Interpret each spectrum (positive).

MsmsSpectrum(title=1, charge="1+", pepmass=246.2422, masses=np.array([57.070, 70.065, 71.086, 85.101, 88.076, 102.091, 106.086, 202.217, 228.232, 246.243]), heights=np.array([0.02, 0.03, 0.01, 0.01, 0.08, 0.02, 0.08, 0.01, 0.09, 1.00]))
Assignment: The ion is C14H32NO2+. RT 43.3 min.
Annotated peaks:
246.243 C14H32NO2+ precursor
228.232 C14H30NO+ (loss of H2O)
202.217 C12H28NO+ (loss of C2H4O)
85.101 C6H13+
71.086 C5H11+
57.070 C4H9+

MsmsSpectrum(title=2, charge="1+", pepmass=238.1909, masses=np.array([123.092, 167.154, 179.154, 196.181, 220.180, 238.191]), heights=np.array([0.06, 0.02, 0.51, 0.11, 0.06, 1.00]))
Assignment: Likely formula C13H23N3O ([M+H]+, ion C13H24N3O+). RT 42.7 min.
Annotated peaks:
238.191 C13H24N3O+ precursor
220.180 C13H22N3+ (loss of H2O)
196.181 C11H22N3+ (loss of C2H2O)
179.154 C11H19N2+ (loss of C2H5NO)
123.092 C7H11N2+

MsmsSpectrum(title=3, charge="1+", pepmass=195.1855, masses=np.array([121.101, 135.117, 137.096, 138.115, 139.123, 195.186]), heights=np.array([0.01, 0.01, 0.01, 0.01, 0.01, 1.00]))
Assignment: The ion is C12H23N2+. RT 43.0 min.
Annotated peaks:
195.186 C12H23N2+ precursor
139.123 C8H15N2+ (loss of C4H8)
135.117 C10H15+ (loss of C2H8N2)
121.101 C9H13+ (loss of C3H10N2)

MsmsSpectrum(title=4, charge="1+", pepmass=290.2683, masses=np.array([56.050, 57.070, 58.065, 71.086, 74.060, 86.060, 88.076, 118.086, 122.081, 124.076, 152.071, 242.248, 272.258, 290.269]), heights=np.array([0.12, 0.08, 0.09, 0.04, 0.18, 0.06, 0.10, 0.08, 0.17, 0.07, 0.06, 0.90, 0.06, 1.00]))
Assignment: Likely formula C16H35NO3 ([M+H]+, ion C16H36NO3+). Likely class: Organonitrogen compounds. RT 42.2 min.
Annotated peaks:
290.269 C16H36NO3+ precursor
272.258 C16H34NO2+ (loss of H2O)
242.248 C15H32NO+ (loss of CH4O2)
122.081 C4H12NO3+
118.086 C5H12NO2+
88.076 C4H10NO+
86.060 C4H8NO+
74.060 C3H8NO+
71.086 C5H11+
58.065 C3H8N+
57.070 C4H9+
56.050 C3H6N+
Structure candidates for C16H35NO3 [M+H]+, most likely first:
N,N-bis(2-hydroxyethyl)dodecan-1-amine oxide, CCCCCCCCCCCC[N+]([O-])(CCO)CCO: 0.49
something else: 0.51

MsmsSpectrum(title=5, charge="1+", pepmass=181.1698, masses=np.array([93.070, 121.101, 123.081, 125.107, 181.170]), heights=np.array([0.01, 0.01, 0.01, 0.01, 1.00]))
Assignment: The ion is C11H21N2+. RT 43.1 min.
Annotated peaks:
181.170 C11H21N2+ precursor
125.107 C7H13N2+ (loss of C4H8)
121.101 C9H13+ (loss of C2H8N2)
93.070 C7H9+ (loss of C4H12N2)

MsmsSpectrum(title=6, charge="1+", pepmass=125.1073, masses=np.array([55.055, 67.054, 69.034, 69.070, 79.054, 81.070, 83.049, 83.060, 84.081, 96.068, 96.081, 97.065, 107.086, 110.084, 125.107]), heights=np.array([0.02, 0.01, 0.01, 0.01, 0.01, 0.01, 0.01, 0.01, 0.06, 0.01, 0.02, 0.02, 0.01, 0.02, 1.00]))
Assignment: The ion is C7H13N2+. RT 43.7 min.
Annotated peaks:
125.107 C7H13N2+ precursor
96.081 C6H10N+ (loss of CH3N)
84.081 C5H10N+ (loss of C2H3N)
83.060 C4H7N2+ (loss of C3H6)
81.070 C6H9+ (loss of CH4N2)
79.054 C6H7+ (loss of CH6N2)
69.070 C5H9+ (loss of C2H4N2)
67.054 C5H7+ (loss of C2H6N2)
55.055 C4H7+ (loss of C3H6N2)

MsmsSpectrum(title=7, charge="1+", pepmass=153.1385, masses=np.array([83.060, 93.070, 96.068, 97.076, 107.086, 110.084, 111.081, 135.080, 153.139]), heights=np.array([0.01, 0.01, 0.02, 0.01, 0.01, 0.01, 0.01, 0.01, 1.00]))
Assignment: The ion is C9H17N2+. RT 43.3 min.
Annotated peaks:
153.139 C9H17N2+ precursor
107.086 C8H11+ (loss of CH6N2)
97.076 C5H9N2+ (loss of C4H8)
93.070 C7H9+ (loss of C2H8N2)
83.060 C4H7N2+ (loss of C5H10)

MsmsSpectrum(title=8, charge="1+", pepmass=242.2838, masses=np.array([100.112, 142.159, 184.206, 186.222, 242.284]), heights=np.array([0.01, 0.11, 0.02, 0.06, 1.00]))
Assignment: C16H36N, seen as [M]+; assigned to Tetrabutylammonium, CCCC[N+](CCCC)(CCCC)CCCC. Likely class: Organonitrogen compounds. RT 43.4 min.
Annotated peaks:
242.284 C16H36N+ precursor
186.222 C12H28N+ (loss of C4H8)
184.206 C12H26N+ (loss of C4H10)
142.159 C9H20N+
100.112 C6H14N+
Structure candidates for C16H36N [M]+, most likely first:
Tetrabutylammonium, CCCC[N+](CCCC)(CCCC)CCCC: 0.96
something else: 0.04

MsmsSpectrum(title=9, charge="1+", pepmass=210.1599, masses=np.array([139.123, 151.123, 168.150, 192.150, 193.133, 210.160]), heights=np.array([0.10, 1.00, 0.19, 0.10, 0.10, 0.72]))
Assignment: Likely formula C11H19N3O ([M+H]+, ion C11H20N3O+). RT 42.9 min.
Annotated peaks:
210.160 C11H20N3O+ precursor
193.133 C11H17N2O+ (loss of NH3)
192.150 C11H18N3+ (loss of H2O)
168.150 C9H18N3+ (loss of C2H2O)
151.123 C9H15N2+ (loss of C2H5NO)
139.123 C8H15N2+ (loss of C3H5NO)

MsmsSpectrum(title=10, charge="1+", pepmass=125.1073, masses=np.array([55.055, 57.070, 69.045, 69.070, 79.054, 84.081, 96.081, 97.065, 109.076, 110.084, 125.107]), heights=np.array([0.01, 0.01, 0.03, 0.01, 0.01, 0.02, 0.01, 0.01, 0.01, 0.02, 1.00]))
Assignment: The ion is C7H13N2+. RT 42.5 min.
Annotated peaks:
125.107 C7H13N2+ precursor
109.076 C6H9N2+ (loss of CH4)
96.081 C6H10N+ (loss of CH3N)
84.081 C5H10N+ (loss of C2H3N)
79.054 C6H7+ (loss of CH6N2)
69.070 C5H9+ (loss of C2H4N2)
69.045 C3H5N2+ (loss of C4H8)
57.070 C4H9+ (loss of C3H4N2)
55.055 C4H7+ (loss of C3H6N2)

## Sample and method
Organism or sample type: Mus musculus
Mass spectrometer: Thermo Exactive Plus Orbitrap
Run details: time: 9 h; treatment: medium control (no LPS, complete medium); method: HILIC, positive mode; genotype: wild type; material: bone marrow-derived macrophages; chromatography: HILIC; XBridge BEH Amide (150 x 2.1mm, 2.5um)
Project: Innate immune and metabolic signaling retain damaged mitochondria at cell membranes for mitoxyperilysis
